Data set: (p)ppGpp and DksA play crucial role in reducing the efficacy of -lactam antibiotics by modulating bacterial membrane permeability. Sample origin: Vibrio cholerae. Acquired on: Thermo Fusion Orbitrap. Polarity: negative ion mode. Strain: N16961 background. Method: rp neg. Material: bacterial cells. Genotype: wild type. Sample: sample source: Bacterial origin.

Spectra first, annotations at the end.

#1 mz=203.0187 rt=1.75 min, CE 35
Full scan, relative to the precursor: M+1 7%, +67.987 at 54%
pico 71.926 intens. 287, pico 92.025 intens. 5664 = C4H2N3-, pico 96.096 intens. 317, pico 118.934 intens. 367, pico 135.031 intens. 10000 = C5H3N4O- loss of CHNaO2, pico 173.152 intens. 263, pico 194.076 intens. 271
#2 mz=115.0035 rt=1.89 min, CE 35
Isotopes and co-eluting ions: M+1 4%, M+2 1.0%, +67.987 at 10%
pico 71.014 intens. 10000 = C3H3O2- loss of CO2, pico 87.106 intens. 475, pico 97.931 intens. 1276, pico 100.997 intens. 497, pico 115.003 intens. 1142 = C4H3O4- precursor
#3 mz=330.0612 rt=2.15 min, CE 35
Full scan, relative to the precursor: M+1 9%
pico 59.936 intens. 321, pico 78.959 intens. 10000 = O3P- metaphosphate, pico 96.969 intens. 1868 = H2O4P- dihydrogen phosphate, pico 117.936 intens. 560, pico 134.047 intens. 5850 = C5H4N5- deprotonated adenine, pico 152.174 intens. 379, pico 172.954 intens. 1727, pico 176.996 intens. 1483 = C5H6O5P-, pico 189.957 intens. 1409, pico 195.006 intens. 2673 = C5H8O6P-, pico 216.944 intens. 1823, pico 261.941 intens. 807, pico 278.180 intens. 341, pico 292.124 intens. 393, pico 298.310 intens. 385, pico 330.061 intens. 2302 = C10H13N5O6P- precursor
#4 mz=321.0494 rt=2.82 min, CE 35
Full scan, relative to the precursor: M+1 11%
pico 51.992 intens. 397, pico 78.959 intens. 10000 = O3P- metaphosphate, pico 96.969 intens. 2717 = H2O4P- dihydrogen phosphate, pico 101.941 intens. 2805, pico 125.035 intens. 5537 = C5H5N2O2-, pico 145.931 intens. 2854, pico 168.051 intens. 379, pico 176.996 intens. 1803 = C5H6O5P-, pico 195.006 intens. 4226 = C5H8O6P-, pico 253.236 intens. 376, pico 279.768 intens. 406, pico 290.750 intens. 355, pico 321.049 intens. 2502 = C10H14N2O8P- precursor
#5 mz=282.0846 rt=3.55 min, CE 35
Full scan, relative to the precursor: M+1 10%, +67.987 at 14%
pico 61.988 intens. 1047, pico 107.036 intens. 919 = C4H3N4-, pico 112.867 intens. 432, pico 112.968 intens. 501, pico 115.034 intens. 388, pico 133.015 intens. 4897, pico 144.900 intens. 462, pico 150.042 intens. 10000 = C5H4N5O-, pico 208.754 intens. 433, pico 215.786 intens. 385, pico 219.846 intens. 609, pico 282.084 intens. 2240 = C10H12N5O5- precursor
#6 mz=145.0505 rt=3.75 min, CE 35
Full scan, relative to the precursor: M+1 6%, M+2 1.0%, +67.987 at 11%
pico 57.034 intens. 10000 = C3H5O- loss of C3H4O3, pico 59.013 intens. 3242 = C2H3O2- loss of C4H6O2, pico 71.013 intens. 3103 = C3H3O2- loss of C3H6O2, pico 71.050 intens. 4851 = C4H7O- loss of C2H2O3, pico 73.029 intens. 2201 = C3H5O2- loss of C3H4O2, pico 80.995 intens. 1066, pico 81.034 intens. 1101 = C5H5O- loss of CH2O2 + H2O, pico 83.050 intens. 7197 = C5H7O- loss of CH2O3, pico 85.029 intens. 2507 = C4H5O2- loss of C2H4O2, pico 99.045 intens. 2289 = C5H7O2- loss of CH2O2, pico 100.933 intens. 4106, pico 101.060 intens. 4307 = C5H9O2- loss of CO2, pico 115.073 intens. 1018, pico 122.882 intens. 984, pico 127.040 intens. 4902 = C6H7O3- loss of H2O, pico 145.050 intens. 5562 = C6H9O4- precursor
#7 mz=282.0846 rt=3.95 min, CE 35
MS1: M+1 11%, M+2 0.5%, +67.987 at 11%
pico 82.041 intens. 201 = C3H4N3-, pico 107.036 intens. 393 = C4H3N4-, pico 108.020 intens. 498 = C4H2N3O-, pico 126.031 intens. 807 = C4H4N3O2-, pico 133.015 intens. 3257, pico 150.042 intens. 10000 = C5H4N5O-, pico 282.084 intens. 980 = C10H12N5O5- precursor
#8 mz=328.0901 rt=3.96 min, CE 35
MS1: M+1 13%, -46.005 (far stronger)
pico 107.036 intens. 228, pico 108.020 intens. 419 = C4H2N3O-, pico 133.015 intens. 1937, pico 150.042 intens. 10000 = C5H4N5O-, pico 282.084 intens. 4504 = C10H12N5O5- loss of CH2O2
#9 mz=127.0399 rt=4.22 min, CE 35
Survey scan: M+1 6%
pico 52.000 intens. 898, pico 52.893 intens. 852, pico 56.007 intens. 822, pico 83.050 intens. 10000 = C5H7O- loss of CO2
#10 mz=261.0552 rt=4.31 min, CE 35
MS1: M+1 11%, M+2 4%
pico 59.013 intens. 1921 = C2H3O2-, pico 74.025 intens. 10000 = C2H4NO2-, pico 96.045 intens. 692 = C5H6NO-, pico 102.933 intens. 1569, pico 111.056 intens. 764 = C5H7N2O-, pico 128.071 intens. 781 = C6H10NO2-, pico 139.087 intens. 6123 = C7H11N2O-, pico 171.077 intens. 654 = C7H11N2O3- loss of C2H2O2S, pico 183.077 intens. 8608 = C8H11N2O3- loss of CH2O2S, pico 215.067 intens. 1869 = C8H11N2O5- loss of CH2S, pico 227.067 intens. 1010 = C9H11N2O5- loss of H2S
#11 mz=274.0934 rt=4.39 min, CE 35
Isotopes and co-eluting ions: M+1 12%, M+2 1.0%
pico 58.030 intens. 698 = C2H4NO-, pico 71.014 intens. 782 = C3H3O2-, pico 83.013 intens. 205, pico 89.024 intens. 10000 = C3H5O3-, pico 96.045 intens. 245, pico 100.040 intens. 1252 = C4H6NO2-, pico 112.040 intens. 490 = C5H6NO2-, pico 142.051 intens. 383, pico 202.072 intens. 463 = C8H12NO5- loss of C3H4O2, pico 232.082 intens. 536 = C9H14NO6- loss of C2H2O, pico 274.093 intens. 5654 = C11H16NO7- precursor
#12 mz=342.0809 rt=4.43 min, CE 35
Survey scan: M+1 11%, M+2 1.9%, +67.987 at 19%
pico 85.098 intens. 695, pico 89.024 intens. 7334 = C3H5O3-, pico 91.029 intens. 595, pico 100.040 intens. 657 = C4H6NO2-, pico 125.122 intens. 764, pico 274.093 intens. 10000 = C11H16NO7- loss of CHNaO2
#13 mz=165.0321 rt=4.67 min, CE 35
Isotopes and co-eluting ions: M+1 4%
pico 76.892 intens. 551, pico 78.959 intens. 10000 = O3P- loss of C5H10O, pico 79.065 intens. 414, pico 96.960 intens. 1120, pico 96.969 intens. 1509 = H2O4P- loss of C5H8, pico 131.896 intens. 434, pico 136.932 intens. 652
#14 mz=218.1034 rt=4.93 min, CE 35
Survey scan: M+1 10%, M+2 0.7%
pico 59.013 intens. 320 = C2H3O2- acetate or sugar cross-ring ion, pico 71.014 intens. 1366 = C3H3O2-, pico 71.050 intens. 4233 = C4H7O-, pico 88.040 intens. 10000 = C3H6NO2-, pico 99.045 intens. 979 = C5H7O2-, pico 116.071 intens. 324 = C5H10NO2-, pico 127.870 intens. 619, pico 146.082 intens. 5864 = C6H12NO3- loss of C3H4O2, pico 218.103 intens. 1432 = C9H16NO5- precursor
#15 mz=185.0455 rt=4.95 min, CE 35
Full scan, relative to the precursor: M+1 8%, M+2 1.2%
pico 69.034 intens. 280, pico 79.055 intens. 395, pico 95.050 intens. 673 = C6H7O- loss of C2H2O4, pico 97.066 intens. 10000 = C6H9O- loss of C2O4, pico 141.055 intens. 287
#16 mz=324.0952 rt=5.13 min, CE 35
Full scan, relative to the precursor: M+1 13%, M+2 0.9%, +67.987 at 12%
pico 107.036 intens. 407 = C4H3N4-, pico 108.020 intens. 817 = C4H2N3O-, pico 126.031 intens. 286, pico 133.015 intens. 3540, pico 134.036 intens. 435 = C6H4N3O-, pico 150.042 intens. 10000 = C5H4N5O-, pico 164.057 intens. 1327 = C6H6N5O-, pico 192.052 intens. 1891 = C7H6N5O2-, pico 204.052 intens. 400 = C8H6N5O2-, pico 282.084 intens. 780 = C10H12N5O5- loss of C2H2O, pico 324.095 intens. 716 = C12H14N5O6- precursor
#17 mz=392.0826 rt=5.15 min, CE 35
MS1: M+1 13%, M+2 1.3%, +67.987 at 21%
pico 108.020 intens. 275, pico 133.015 intens. 1744, pico 134.036 intens. 964 = C6H4N3O-, pico 150.042 intens. 10000 = C5H4N5O-, pico 162.031 intens. 275, pico 164.057 intens. 1735 = C6H6N5O-, pico 192.052 intens. 3257 = C7H6N5O2-, pico 204.052 intens. 814 = C8H6N5O2-, pico 228.052 intens. 334, pico 264.074 intens. 568 = C10H10N5O4-, pico 282.084 intens. 2423 = C10H12N5O5-, pico 324.095 intens. 6538 = C12H14N5O6- loss of CHNaO2
#18 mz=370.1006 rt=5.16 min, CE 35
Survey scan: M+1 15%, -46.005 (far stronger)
pico 107.036 intens. 211, pico 108.020 intens. 379, pico 133.015 intens. 2037, pico 134.036 intens. 316, pico 150.042 intens. 10000 = C5H4N5O-, pico 164.057 intens. 1407 = C6H6N5O-, pico 192.052 intens. 2283 = C7H6N5O2-, pico 204.052 intens. 547 = C8H6N5O2-, pico 228.053 intens. 228, pico 246.063 intens. 219, pico 264.074 intens. 273, pico 282.084 intens. 1230 = C10H12N5O5- loss of C3H4O3, pico 324.095 intens. 4114 = C12H14N5O6- loss of CH2O2
#19 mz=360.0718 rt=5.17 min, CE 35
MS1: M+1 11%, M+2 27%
pico 106.853 intens. 534, pico 133.015 intens. 1688, pico 137.091 intens. 555, pico 139.169 intens. 434, pico 150.042 intens. 10000 = C5H4N5O-, pico 164.058 intens. 980 = C6H6N5O-, pico 192.052 intens. 2230 = C7H6N5O2-, pico 202.163 intens. 450, pico 204.052 intens. 565, pico 282.084 intens. 1318 = C10H12N5O5- loss of C2H3ClO, pico 324.095 intens. 5273 = C12H14N5O6- loss of HCl
#20 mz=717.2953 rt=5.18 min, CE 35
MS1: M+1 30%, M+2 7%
pico 88.040 intens. 980 = C3H6NO2-, pico 124.040 intens. 515 = C6H6NO2-, pico 126.056 intens. 278 = C6H8NO2-, pico 127.051 intens. 439 = C5H7N2O2-, pico 128.035 intens. 1577 = C5H6NO3-, pico 129.067 intens. 620 = C5H9N2O2-, pico 156.114 intens. 351 = C7H14N3O-, pico 171.077 intens. 399 = C7H11N2O3-, pico 189.088 intens. 371 = C7H13N2O4-, pico 202.072 intens. 384 = C8H12NO5-, pico 216.135 intens. 327 = C9H18N3O3-, pico 228.136 intens. 281 = C10H18N3O3-, pico 238.120 intens. 1052 = C11H16N3O3-, pico 260.125 intens. 598 = C10H18N3O5-, pico 282.109 intens. 1228 = C12H16N3O5-, pico 300.120 intens. 361 = C12H18N3O6-, pico 345.130 intens. 599, pico 371.157 intens. 1556 = C15H23N4O7-, pico 389.167 intens. 618 = C15H25N4O8-, pico 457.194 intens. 1252 = C19H29N4O9-, pico 699.286 intens. 676, pico 717.295 intens. 10000 = C29H45N6O15- precursor
#21 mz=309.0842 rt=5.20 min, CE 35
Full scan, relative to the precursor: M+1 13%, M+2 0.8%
pico 59.013 intens. 245, pico 79.030 intens. 229, pico 92.025 intens. 793 = C4H2N3-, pico 106.041 intens. 418 = C5H4N3-, pico 108.020 intens. 326, pico 134.023 intens. 746, pico 135.031 intens. 10000 = C5H3N4O-, pico 149.047 intens. 6362 = C6H5N4O-, pico 177.042 intens. 8555 = C7H5N4O2-, pico 203.057 intens. 314, pico 231.052 intens. 585 = C10H7N4O3- loss of C2H6O3, pico 267.073 intens. 989 = C10H11N4O5- loss of C2H2O, pico 309.084 intens. 657 = C12H13N4O6- precursor
#22 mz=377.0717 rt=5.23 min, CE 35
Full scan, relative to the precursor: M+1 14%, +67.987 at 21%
pico 66.022 intens. 822, pico 66.895 intens. 740, pico 78.087 intens. 757, pico 135.031 intens. 6763 = C5H3N4O-, pico 149.047 intens. 3923 = C6H5N4O-, pico 177.042 intens. 10000 = C7H5N4O2-, pico 231.052 intens. 1626 = C10H7N4O3-, pico 242.891 intens. 862, pico 309.084 intens. 5596 = C12H13N4O6- loss of CHNaO2
#23 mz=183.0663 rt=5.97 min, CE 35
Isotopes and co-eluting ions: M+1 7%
pico 57.060 intens. 1652, pico 57.070 intens. 1393, pico 82.088 intens. 1737, pico 94.917 intens. 2351, pico 97.065 intens. 3442 = C6H9O- loss of C3H2O3, pico 110.037 intens. 3667 = C6H6O2-•, pico 121.065 intens. 4651 = C8H9O- loss of CH2O3, pico 121.844 intens. 1509, pico 124.052 intens. 3142 = C7H8O2-•, pico 139.076 intens. 10000 = C8H11O2- loss of CO2, pico 149.141 intens. 1847
#24 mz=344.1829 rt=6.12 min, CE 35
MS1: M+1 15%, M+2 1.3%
pico 61.988 intens. 498, pico 68.050 intens. 456 = C4H6N-, pico 74.024 intens. 536 = C2H4NO2-, pico 84.045 intens. 365, pico 112.040 intens. 2010 = C5H6NO2-, pico 114.056 intens. 1406 = C5H8NO2-, pico 116.071 intens. 9673 = C5H10NO2-, pico 127.051 intens. 523 = C5H7N2O2-, pico 128.035 intens. 2520 = C5H6NO3-, pico 139.087 intens. 598 = C7H11N2O-, pico 145.061 intens. 1017 = C5H9N2O3-, pico 146.045 intens. 421 = C5H8NO4-, pico 165.103 intens. 1942 = C9H13N2O-, pico 171.150 intens. 4631 = C9H19N2O-, pico 183.113 intens. 2703 = C9H15N2O2-, pico 209.093 intens. 6587 = C10H13N2O3-, pico 215.140 intens. 3687 = C10H19N2O3-, pico 227.103 intens. 2617 = C10H15N2O4-, pico 243.824 intens. 296, pico 282.182 intens. 1127 = C14H24N3O3- loss of CH2O3, pico 326.172 intens. 3599 = C15H24N3O5- loss of H2O, pico 344.183 intens. 10000 = C15H26N3O6- precursor
#25 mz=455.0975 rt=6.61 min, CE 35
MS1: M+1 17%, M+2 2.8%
pico 78.959 intens. 5371 = O3P- metaphosphate, pico 96.969 intens. 10000 = H2O4P- dihydrogen phosphate, pico 138.980 intens. 399 = C2H4O5P-, pico 199.001 intens. 933 = C4H8O7P-, pico 212.083 intens. 538 = C12H10N3O-, pico 213.017 intens. 1194 = C5H10O7P-, pico 241.073 intens. 659 = C12H9N4O2-, pico 255.089 intens. 961 = C13H11N4O2-, pico 455.097 intens. 2871 = C17H20N4O9P- precursor

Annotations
1 (203.0187): Ion C6H4N4NaO3-, likely [M-H+HCOONa]- of C5H4N4O; structure open. Another ion of the same compound would help confirm this.
2 (115.0035): The ion is C4H3O4-.
3 (330.0612): Level 2: Deoxyadenosine monophosphate | C10H14N5O6P | [M-H]- | c12ncnc(N)c1ncn2C1CC(O)C(COP(=O)(O)O)O1
4 (321.0494): Level 2: Thymidine 5'-monophosphate | C10H15N2O8P | [M-H]- | Cc1cn(C2CC(O)C(COP(=O)(O)O)O2)c(=O)nc1O
5 (282.0846): The ion is C10H12N5O5-.
6 (145.0505): The ion is C6H9O4-.
7 (282.0846): Neutral formula C10H13N5O5 ([M-H]-); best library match Guanosine, SMILES Nc1nc(=O)c2ncn(C3OC(CO)C(O)C3O)c2[nH]1. May be an in-source fragment of 8.
8 (328.0901): The ion is C11H14N5O7-. Class: Purine nucleosides.
9 (127.0399): The ion is C6H7O3-.
10 (261.0552): Ion C9H13N2O5S-, likely [M-H]- of C9H14N2O5S; structure open.
Structure candidates for C9H14N2O5S [M-H]-, most likely first: O=C(O)CNC(=O)C1CCSCC(C(=O)O)N1 (in silico) 14% | 2-(1,3-thiazolidine-4-carbonylamino)pentanedioic acid, O=C(O)CCC(NC(=O)C1CSCN1)C(=O)O 3% | not listed 83%
11 (274.0934): The ion is C11H16NO7-. Co-elutes with 12, which gives this ion as a fragment: possibly formed in the source.
12 (342.0809): Ion C12H17NNaO9-, likely [M-H+HCOONa]- of C11H17NO7; structure open. Another ion of the same compound would help confirm this.
13 (165.0321): Ion C5H10O4P-, likely [M-H]- of C5H11O4P; structure open.
Structure candidates for C5H11O4P [M-H]-, most likely first: dimethylallyl phosphate, CC(C)=CCOP(=O)(O)O 13% | not listed 87%
14 (218.1034): Putatively pantothenic acid (C9H17NO5, [M-H]-): CC(C)(CO)C(O)C(=O)NCCC(=O)O
15 (185.0455): Ion C8H9O5-, likely [M-H]- of C8H10O5; structure open.
Structure candidates for C8H10O5 [M-H]-, most likely first: 3-(2-hydroxy-4-methyl-5-oxo-2H-furan-3-yl)propanoic acid, CC1=C(CCC(=O)O)C(O)OC1=O 10% | not listed 90%
16 (324.0952): The ion is C12H14N5O6-.
17 (392.0826): The ion is C13H15N5NaO8-. Another ion of the same compound would help confirm this.
18 (370.1006): The ion is C13H16N5O8-.
19 (360.0718): Ion C12H15ClN5O6-, likely [M+Cl]- of C12H15N5O6; structure open.
Structure candidates for C12H15N5O6 [M+Cl]-, most likely first: CC(=O)OCC1OC(n2cnc3c(=O)[nH]c(N)nc32)C(O)C1O 18% | CC(=O)Nc1nc2c(ncn2C2OC(CO)C(O)C2O)c(=O)[nH]1 6% | not listed 76%
20 (717.2953): Ion C29H45N6O15-, likely [M-H]- of C29H46N6O15; structure open.
21 (309.0842): The ion is C12H13N4O6-.
22 (377.0717): Ion C13H14N4NaO8-, likely [M-H+HCOONa]- of C12H14N4O6; structure open. Another ion of the same compound would help confirm this.
23 (183.0663): Ion C9H11O4-, likely [M-H]- of C9H12O4; structure open.
24 (344.1829): Ion C15H26N3O6-, likely [M-H]- of C15H27N3O6; structure open. Class: Carboxylic acids and derivatives.
25 (455.0975): Putatively flavin mononucleotide (C17H21N4O9P, [M-H]-): Cc1cc2nc3c(=O)[nH]c(=O)nc-3n(CC(O)C(O)C(O)COP(=O)(O)O)c2cc1C
